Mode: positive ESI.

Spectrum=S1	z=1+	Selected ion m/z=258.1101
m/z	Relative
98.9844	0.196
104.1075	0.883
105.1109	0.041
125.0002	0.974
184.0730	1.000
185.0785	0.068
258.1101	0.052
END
Level 2: Glycero-3-phosphocholine | C8H20NO6P | [M+H]+ | C(COP(=O)([O-])OCC(O)CO)[N+](C)(C)C. Belongs to Glycerophospholipids. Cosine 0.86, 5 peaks. Retention time: 0.3 min.
Annotated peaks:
98.9844: H4O4P+
104.1075: C5H14NO+ choline
125.0002: C2H6O4P+
258.1101: precursor

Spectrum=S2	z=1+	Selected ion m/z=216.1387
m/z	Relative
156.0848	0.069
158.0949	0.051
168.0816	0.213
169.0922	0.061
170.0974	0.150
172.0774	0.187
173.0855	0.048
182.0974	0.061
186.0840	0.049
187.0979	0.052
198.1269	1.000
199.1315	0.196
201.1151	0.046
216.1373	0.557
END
Likely formula C14H17NO ([M+H]+, ion C14H18NO+). (p = 0.91). Retention time: 2.6 min.
Annotated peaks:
168.0816: C12H10N+ loss of C2H8O
170.0974: C12H12N+ loss of C2H6O
182.0974: C13H12N+ loss of CH6O
198.1269: C14H16N+ loss of H2O
216.1373: precursor

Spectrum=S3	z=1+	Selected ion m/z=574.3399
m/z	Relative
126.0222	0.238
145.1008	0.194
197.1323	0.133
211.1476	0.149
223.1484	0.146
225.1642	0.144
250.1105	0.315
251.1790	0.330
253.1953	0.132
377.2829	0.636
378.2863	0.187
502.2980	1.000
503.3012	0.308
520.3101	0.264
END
Likely formula C29H51NO8S ([M+H]+, ion C29H52NO8S+). Likely class: Steroids and steroid derivatives. (p = 0.96). Retention time: 4.0 min.
Annotated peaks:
126.0222: C2H8NO3S+
145.1008: C11H13+
197.1323: C15H17+
211.1476: C16H19+
223.1484: C17H19+
225.1642: C17H21+
250.1105: C10H20NO4S+
251.1790: C19H23+
253.1953: C19H25+
377.2829: C27H37O+
502.2980: C29H44NO4S+ loss of H8O4
520.3101: C29H46NO5S+ loss of 3 H2O

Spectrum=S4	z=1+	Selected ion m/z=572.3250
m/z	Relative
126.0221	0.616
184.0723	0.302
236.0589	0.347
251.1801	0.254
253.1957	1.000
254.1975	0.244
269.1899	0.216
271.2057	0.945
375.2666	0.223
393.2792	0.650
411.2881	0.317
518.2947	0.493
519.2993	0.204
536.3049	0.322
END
Best formula C29H49NO8S as [M+H]+; not identified further. Retention time: 4.2 min.
Annotated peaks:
126.0221: C2H8NO3S+
236.0589: C8H14NO5S+
251.1801: C19H23+
253.1957: C19H25+
269.1899: C19H25O+
271.2057: C19H27O+
393.2792: C27H37O2+
518.2947: C29H44NO5S+ loss of 3 H2O
536.3049: C29H46NO6S+ loss of 2 H2O

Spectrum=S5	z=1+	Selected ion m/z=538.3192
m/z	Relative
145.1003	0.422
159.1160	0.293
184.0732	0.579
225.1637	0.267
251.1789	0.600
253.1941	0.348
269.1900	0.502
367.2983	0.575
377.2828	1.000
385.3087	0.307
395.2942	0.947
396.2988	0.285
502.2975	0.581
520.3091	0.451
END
Precursor ion composition C29H48NO6S+; no structure assigned. Retention time: 4.4 min.
Annotated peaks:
145.1003: C11H13+
159.1160: C12H15+
225.1637: C17H21+
251.1789: C19H23+
269.1900: C19H25O+
377.2828: C27H37O+
395.2942: C27H39O2+
502.2975: C29H44NO4S+ loss of 2 H2O
520.3091: C29H46NO5S+ loss of H2O

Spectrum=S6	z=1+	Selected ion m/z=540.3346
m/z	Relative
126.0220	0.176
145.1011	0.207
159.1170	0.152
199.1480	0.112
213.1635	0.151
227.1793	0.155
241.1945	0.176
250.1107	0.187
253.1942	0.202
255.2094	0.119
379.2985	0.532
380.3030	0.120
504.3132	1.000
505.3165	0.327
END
The ion is C29H50NO6S+. Likely class: Steroids and steroid derivatives. (p = 0.99). Retention time: 4.5 min.
Annotated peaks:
126.0220: C2H8NO3S+
145.1011: C11H13+
159.1170: C12H15+
199.1480: C15H19+
213.1635: C16H21+
227.1793: C17H23+
241.1945: C18H25+
250.1107: C10H20NO4S+
379.2985: C27H39O+
504.3132: C29H46NO4S+ loss of 2 H2O

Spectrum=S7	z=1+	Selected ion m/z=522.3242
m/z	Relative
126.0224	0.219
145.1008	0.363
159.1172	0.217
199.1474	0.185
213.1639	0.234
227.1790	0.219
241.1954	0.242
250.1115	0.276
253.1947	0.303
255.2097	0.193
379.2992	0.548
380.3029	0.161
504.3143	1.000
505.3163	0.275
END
Level 3: related to the [M+H-2H2O]+ ion of (((3a,7a,14a)-3,7,14-trihydroxy-24-oxocholan-24-yl)amino)ethanesulfonic acid, CC(CCC(=O)NCCS(=O)(=O)O)C1CCC2(O)C3C(O)CC4CC(O)CCC4(C)C3CCC12C, with +C3H6 (+42.0470 Da). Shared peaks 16, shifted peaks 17. Ion formula C29H48NO5S+. Treat the relationship as a lead only. Retention time: 4.5 min.
Annotated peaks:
126.0224: C2H8NO3S+
145.1008: C11H13+
159.1172: C12H15+
199.1474: C15H19+
213.1639: C16H21+
227.1790: C17H23+
241.1954: C18H25+
250.1115: C10H20NO4S+
253.1947: C19H25+
379.2992: C27H39O+
504.3143: C29H46NO4S+ loss of H2O

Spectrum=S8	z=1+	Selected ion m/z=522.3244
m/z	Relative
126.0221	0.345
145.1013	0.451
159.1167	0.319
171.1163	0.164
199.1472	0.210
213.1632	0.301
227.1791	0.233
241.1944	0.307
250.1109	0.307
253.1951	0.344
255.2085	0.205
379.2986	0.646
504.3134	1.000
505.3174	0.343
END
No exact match. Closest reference: (((3a,7a,14a)-3,7,14-trihydroxy-24-oxocholan-24-yl)amino)ethanesulfonic acid, CC(CCC(=O)NCCS(=O)(=O)O)C1CCC2(O)C3C(O)CC4CC(O)CCC4(C)C3CCC12C ([M+H-2H2O]+ 480.2778), shifted by +42.0470 (+C3H6). 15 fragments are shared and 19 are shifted. Ion formula C29H48NO5S+. The link is tentative. Retention time: 4.6 min.
Annotated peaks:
126.0221: C2H8NO3S+
145.1013: C11H13+
159.1167: C12H15+
171.1163: C13H15+
213.1632: C16H21+
227.1791: C17H23+
241.1944: C18H25+
250.1109: C10H20NO4S+
253.1951: C19H25+
379.2986: C27H39O+
504.3134: C29H46NO4S+ loss of H2O

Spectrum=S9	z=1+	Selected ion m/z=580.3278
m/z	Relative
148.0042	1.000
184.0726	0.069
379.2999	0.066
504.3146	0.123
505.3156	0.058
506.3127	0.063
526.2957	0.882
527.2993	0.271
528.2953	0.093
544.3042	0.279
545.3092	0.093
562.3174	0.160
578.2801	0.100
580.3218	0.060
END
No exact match. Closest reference: (((3a,7a,14a)-3,7,14-trihydroxy-24-oxocholan-24-yl)amino)ethanesulfonic acid, CC(CCC(=O)NCCS(=O)(=O)O)C1CCC2(O)C3C(O)CC4CC(O)CCC4(C)C3CCC12C ([M+Na]+ 538.2809), shifted by +42.0470 (+C3H6). (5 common, 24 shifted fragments) Likely C29H51NO7S, observed as [M+Na]+. The link is tentative. Retention time: 4.6 min.
Annotated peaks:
148.0042: C2H7NNaO3S+
504.3146: C29H46NO4S+ loss of H5NaO3
528.2953: C25H47NNaO7S+ loss of C4H4
562.3174: C29H49NNaO6S+ loss of H2O
580.3218: precursor

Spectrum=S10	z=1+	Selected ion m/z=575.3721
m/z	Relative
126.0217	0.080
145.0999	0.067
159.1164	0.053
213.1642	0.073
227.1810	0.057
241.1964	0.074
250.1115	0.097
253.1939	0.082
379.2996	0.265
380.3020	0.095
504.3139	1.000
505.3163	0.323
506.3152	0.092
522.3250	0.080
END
Likely formula C29H51NO7S ([M+NH4]+, ion C29H55N2O7S+). Likely class: Steroids and steroid derivatives. (p = 0.98). Retention time: 4.6 min.
Candidates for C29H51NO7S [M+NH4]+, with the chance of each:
CC(CCCC(C)C1CCC2C3C(O)CC4CC(O)CCC4(C)C3CC(O)C12C)C(=O)NCCS(=O)(=O)O 0.47
not listed 0.53
Annotated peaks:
126.0217: C2H8NO3S+
159.1164: C12H15+
213.1642: C16H21+
250.1115: C10H20NO4S+
504.3139: C29H46NO4S+ loss of H9NO3
506.3152: C25H48NO7S+ loss of C4H7N
522.3250: C29H48NO5S+ loss of 2 H2O + NH3

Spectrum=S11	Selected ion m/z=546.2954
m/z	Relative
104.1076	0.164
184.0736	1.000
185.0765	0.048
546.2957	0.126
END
Not annotated. Retention time: 4.9 min.

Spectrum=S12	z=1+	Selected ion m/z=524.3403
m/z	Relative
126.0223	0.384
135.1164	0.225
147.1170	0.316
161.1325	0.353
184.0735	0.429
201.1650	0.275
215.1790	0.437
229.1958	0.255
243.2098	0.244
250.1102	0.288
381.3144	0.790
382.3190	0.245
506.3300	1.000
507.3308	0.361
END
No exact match. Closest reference: Taurodeoxycholic acid, CC(CCC(=O)NCCS(=O)(=O)O)C1CCC2C3CCC4CC(O)CCC4(C)C3CC(O)C12C ([M+H-H2O]+ 482.2935), shifted by +42.0470 (+C3H6). 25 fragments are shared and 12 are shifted. Ion formula C29H50NO5S+. The formula is firmer than the structure. Retention time: 5.2 min.
Annotated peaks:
126.0223: C2H8NO3S+
135.1164: C10H15+
147.1170: C11H15+
161.1325: C12H17+
215.1790: C16H23+
229.1958: C17H25+
250.1102: C10H20NO4S+
381.3144: C27H41O+
506.3300: C29H48NO4S+ loss of H2O

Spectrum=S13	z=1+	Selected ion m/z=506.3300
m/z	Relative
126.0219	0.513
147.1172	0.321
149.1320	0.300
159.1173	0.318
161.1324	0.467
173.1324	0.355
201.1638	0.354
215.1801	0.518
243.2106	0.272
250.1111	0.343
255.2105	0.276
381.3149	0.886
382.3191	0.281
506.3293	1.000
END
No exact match. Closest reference: Taurodeoxycholic acid, CC(CCC(=O)NCCS(=O)(=O)O)C1CCC2C3CCC4CC(O)CCC4(C)C3CC(O)C12C ([M+H-2H2O]+ 464.2829), shifted by +42.0470 (+C3H6). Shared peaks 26, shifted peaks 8. Ion formula C29H48NO4S+. The scaffold is a hypothesis. Co-elutes with S12, which gives this ion as a fragment: possibly formed in the source. Retention time: 5.2 min.
Annotated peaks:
126.0219: C2H8NO3S+
147.1172: C11H15+
149.1320: C11H17+
159.1173: C12H15+
161.1324: C12H17+
173.1324: C13H17+
201.1638: C15H21+
215.1801: C16H23+
243.2106: C18H27+
250.1111: C10H20NO4S+
255.2105: C19H27+
381.3149: C27H41O+
506.3293: precursor

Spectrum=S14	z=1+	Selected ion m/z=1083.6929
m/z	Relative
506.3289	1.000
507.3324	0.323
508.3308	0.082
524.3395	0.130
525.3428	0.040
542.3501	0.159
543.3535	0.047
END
The ion is C58H103N2O12S2+. Likely class: Steroids and steroid derivatives. (p = 0.94). Retention time: 5.3 min.
Candidates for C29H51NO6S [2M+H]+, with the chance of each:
3alpha,7alpha-dihydroxy-5beta-cholestan-26-oyl taurine, CC(CCCC(C)C1CCC2C3C(O)CC4CC(O)CCC4(C)C3CCC12C)C(=O)NCCS(=O)(=O)O 0.30
not listed 0.70

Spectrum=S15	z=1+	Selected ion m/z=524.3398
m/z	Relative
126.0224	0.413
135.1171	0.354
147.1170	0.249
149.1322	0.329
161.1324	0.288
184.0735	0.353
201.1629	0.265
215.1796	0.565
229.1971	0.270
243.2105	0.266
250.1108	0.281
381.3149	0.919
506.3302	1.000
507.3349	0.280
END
Level 3: related to the [M+H-H2O]+ ion of Taurodeoxycholic acid, CC(CCC(=O)NCCS(=O)(=O)O)C1CCC2C3CCC4CC(O)CCC4(C)C3CC(O)C12C, with +C3H6 (+42.0470 Da). (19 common, 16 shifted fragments) Ion formula C29H50NO5S+. The link is tentative. Retention time: 5.3 min.
Annotated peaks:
126.0224: C2H8NO3S+
135.1171: C10H15+
147.1170: C11H15+
149.1322: C11H17+
161.1324: C12H17+
215.1796: C16H23+
243.2105: C18H27+
250.1108: C10H20NO4S+
381.3149: C27H41O+
506.3302: C29H48NO4S+ loss of H2O

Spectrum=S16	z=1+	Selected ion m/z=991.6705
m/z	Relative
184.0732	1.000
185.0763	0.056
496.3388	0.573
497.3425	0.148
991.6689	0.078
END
The ion is C48H101N2O14P2+. Likely class: Glycerophospholipids. (p = 0.98). Retention time: 5.7 min.

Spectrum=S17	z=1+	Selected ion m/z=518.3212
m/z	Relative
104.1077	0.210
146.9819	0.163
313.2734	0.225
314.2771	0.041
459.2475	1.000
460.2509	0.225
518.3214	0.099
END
[M+Na]+ of LPC 16:0, C24H50NO7P. (p = 0.96). Retention time: 5.8 min.
Annotated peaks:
104.1077: C5H14NO+
146.9819: C2H5NaO4P+
313.2734: C19H37O3+
459.2475: C21H41NaO7P+ loss of C3H9N
518.3214: precursor

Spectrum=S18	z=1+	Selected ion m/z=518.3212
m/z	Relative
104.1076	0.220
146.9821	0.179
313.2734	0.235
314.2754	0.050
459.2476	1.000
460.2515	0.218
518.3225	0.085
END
[M+Na]+ of LPC 16:0, C24H50NO7P. (p = 0.96). Retention time: 5.8 min.
Annotated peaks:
104.1076: C5H14NO+
146.9821: C2H5NaO4P+
313.2734: C19H37O3+
459.2476: C21H41NaO7P+ loss of C3H9N
518.3225: precursor

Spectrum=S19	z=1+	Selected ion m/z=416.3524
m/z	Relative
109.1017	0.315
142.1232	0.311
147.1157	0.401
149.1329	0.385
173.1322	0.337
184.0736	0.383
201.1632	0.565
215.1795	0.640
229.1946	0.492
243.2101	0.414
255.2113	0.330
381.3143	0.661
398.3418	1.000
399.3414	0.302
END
Formula C27H45NO2 ([M+H]+), rings plus double bonds: 6. No structure assigned. Retention time: 5.9 min.
Annotated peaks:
109.1017: C8H13+
142.1232: C8H16NO+
149.1329: C11H17+
173.1322: C13H17+
201.1632: C15H21+
215.1795: C16H23+
229.1946: C17H25+
243.2101: C18H27+
255.2113: C19H27+
381.3143: C27H41O+ loss of H2O + NH3
398.3418: C27H44NO+ loss of H2O

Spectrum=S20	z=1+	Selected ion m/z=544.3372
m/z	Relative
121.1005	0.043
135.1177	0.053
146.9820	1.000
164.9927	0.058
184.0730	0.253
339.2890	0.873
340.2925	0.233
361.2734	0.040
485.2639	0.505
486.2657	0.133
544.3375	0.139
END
Likely formula C26H52NO7P ([M+Na]+, ion C26H52NNaO7P+). Likely class: Glycerophospholipids. (p = 0.96). Retention time: 5.9 min.
Annotated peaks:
121.1005: C9H13+
135.1177: C10H15+
146.9820: C2H5NaO4P+
164.9927: C2H7NaO5P+
339.2890: C21H39O3+
361.2734: C23H37O3+
485.2639: C23H43NaO7P+ loss of C3H9N
544.3375: precursor

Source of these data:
Organism listed for the study: Chordata
Acquired on: maXis
Run details: method: C18 reverse phase, ESI positive, maXis Impact HD; animal group: reptile; material: feces (bile acid extract); health: no disease reported; extract: methanol (100%)
Title: TEST Bile Acids
